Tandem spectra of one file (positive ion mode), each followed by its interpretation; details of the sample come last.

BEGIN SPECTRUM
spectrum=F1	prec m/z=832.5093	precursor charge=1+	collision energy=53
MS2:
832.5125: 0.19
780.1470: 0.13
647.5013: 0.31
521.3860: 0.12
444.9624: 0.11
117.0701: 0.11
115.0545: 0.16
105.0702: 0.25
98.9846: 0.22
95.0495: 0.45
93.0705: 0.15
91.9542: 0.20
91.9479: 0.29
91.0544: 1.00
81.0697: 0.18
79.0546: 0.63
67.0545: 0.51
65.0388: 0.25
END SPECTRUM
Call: Main product ions: 91.0544 C7H7+, 79.0546 C6H7+. phosphatidylserine; PS 40:8; C46H74NO10P; [M+H]+. RT 7.5 min.

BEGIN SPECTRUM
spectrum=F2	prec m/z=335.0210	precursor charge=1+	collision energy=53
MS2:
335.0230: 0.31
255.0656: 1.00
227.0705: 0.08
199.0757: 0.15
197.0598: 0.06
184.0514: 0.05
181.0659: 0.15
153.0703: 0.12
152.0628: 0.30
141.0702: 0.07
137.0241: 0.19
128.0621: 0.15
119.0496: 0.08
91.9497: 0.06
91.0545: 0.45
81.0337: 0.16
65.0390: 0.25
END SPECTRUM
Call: Tentative composition C15H11O7S+. Class: Isoflavonoids. RT 7.5 min.

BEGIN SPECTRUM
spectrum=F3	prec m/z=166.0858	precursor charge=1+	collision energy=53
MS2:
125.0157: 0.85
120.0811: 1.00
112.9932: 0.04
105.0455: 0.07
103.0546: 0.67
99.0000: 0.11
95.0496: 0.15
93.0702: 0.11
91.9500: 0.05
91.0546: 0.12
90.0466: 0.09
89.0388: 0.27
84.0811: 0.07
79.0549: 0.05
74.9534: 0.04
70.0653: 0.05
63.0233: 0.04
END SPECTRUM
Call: The ion is C9H12NO2+. Possibly formed in the source. RT 7.6 min.

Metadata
Sample origin: Rattus norvegicus
Instrument: Thermo Q Exactive Orbitrap
Run details: material: serum; time: 3 weeks treatment; treatment: fluoxetine; health: chronic social isolation (depression model); dose: 15 mg/kg/day; chromatography: HILIC; SeQuant ZIC-HILIC (150 x 2.1mm,5um)
Project: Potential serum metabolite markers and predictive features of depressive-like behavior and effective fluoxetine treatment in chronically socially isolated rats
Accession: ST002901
